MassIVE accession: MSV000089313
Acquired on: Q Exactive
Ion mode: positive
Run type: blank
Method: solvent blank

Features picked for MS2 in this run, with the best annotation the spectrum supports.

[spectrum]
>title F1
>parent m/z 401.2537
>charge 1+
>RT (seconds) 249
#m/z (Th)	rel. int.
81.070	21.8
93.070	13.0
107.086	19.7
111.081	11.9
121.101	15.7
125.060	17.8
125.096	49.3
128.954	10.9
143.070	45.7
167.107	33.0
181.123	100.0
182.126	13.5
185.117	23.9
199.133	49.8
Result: C21H37O7+; most likely C21H36O7 as [M+H]+. No structure assigned. Class: Carboxylic acids and derivatives.
Chance of each structure for C21H36O7 [M+H]+: Bonactin, CCC(O)CC1CCC(C(C)C(=O)OC(C)CC2CCC(C(C)C(=O)O)O2)O1 (46%) | Feigrisolide C, CCC(O)CC1CCC(O)C(C)C(=O)OC(C)CC2CCC(O2)C(C)C(=O)O1 (16%) | homononactyl nonactate, CCC(CC1CCC(C(C)C(=O)O)O1)OC(=O)C(C)C1CCC(CC(C)O)O1 (11%) | other (27%)
Peak formulas, by exact mass: 81.070 C6H9+ | 93.070 C7H9+ | 107.086 C8H11+ | 111.081 C7H11O+ | 121.101 C9H13+ | 125.060 C7H9O2+ | 125.096 C8H13O+ | 143.070 C7H11O3+ | 167.107 C10H15O2+ | 181.123 C11H17O2+ | 185.117 C10H17O3+ | 199.133 C11H19O3+

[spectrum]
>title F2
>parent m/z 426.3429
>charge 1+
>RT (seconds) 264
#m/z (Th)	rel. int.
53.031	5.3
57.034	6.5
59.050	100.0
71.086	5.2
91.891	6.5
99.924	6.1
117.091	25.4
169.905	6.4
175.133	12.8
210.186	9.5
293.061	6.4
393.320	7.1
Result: C21H48NO7+; most likely C21H44O7 as [M+NH4]+. No structure assigned. Class: Organooxygen compounds.
Chance of each structure for C21H44O7 [M+NH4]+: CC(O)COC(C)COC(C)COC(C)COC(C)COC(C)COC(C)C (in silico) (13%) | CC(C)OC(C)COC(C)COC(C)COC(C)COC(C)COC(C)CO (9%) | CCCOC(C)COC(C)COC(C)COC(C)COC(C)COC(C)CO (in silico) (3%) | other (75%)
Peak formulas, by exact mass: 57.034 C3H5O+ | 59.050 C3H7O+ | 71.086 C5H11+ | 117.091 C6H13O2+ | 175.133 C9H19O3+ | 210.186 C13H24NO+

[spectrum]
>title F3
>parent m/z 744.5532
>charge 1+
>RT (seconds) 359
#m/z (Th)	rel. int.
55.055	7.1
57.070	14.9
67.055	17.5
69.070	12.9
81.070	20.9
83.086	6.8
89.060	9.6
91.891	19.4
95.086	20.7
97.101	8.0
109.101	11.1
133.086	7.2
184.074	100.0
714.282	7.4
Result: Ion formula C41H79NO8P+; adduct and structure open. Class: Glycerophospholipids.
Peak formulas, by exact mass: 55.055 C4H7+ | 57.070 C4H9+ | 67.055 C5H7+ | 69.070 C5H9+ | 81.070 C6H9+ | 83.086 C6H11+ | 95.086 C7H11+ | 97.101 C7H13+ | 109.101 C8H13+ | 184.074 C5H15NO4P+

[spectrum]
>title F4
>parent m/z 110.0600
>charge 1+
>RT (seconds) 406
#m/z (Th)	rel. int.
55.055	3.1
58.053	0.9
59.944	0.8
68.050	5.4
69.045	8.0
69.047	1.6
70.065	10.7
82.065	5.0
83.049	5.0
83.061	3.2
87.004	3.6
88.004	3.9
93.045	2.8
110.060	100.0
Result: Ion formula C6H8NO+; adduct and structure open.
Peak formulas, by exact mass: 55.055 C4H7+ (C2HNO lost) | 68.050 C4H6N+ (C2H2O lost) | 82.065 C5H8N+ (CO lost) | 83.049 C5H7O+ (HCN lost) | 110.060 C6H8NO+ precursor

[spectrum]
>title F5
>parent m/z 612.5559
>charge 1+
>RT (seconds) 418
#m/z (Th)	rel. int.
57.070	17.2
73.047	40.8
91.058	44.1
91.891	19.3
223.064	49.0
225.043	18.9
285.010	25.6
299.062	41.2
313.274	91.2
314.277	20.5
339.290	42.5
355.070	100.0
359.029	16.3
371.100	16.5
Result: Level 4: C37H74NO5+.
Peak formulas, by exact mass: 57.070 C4H9+ | 313.274 C19H37O3+ | 339.290 C21H39O3+
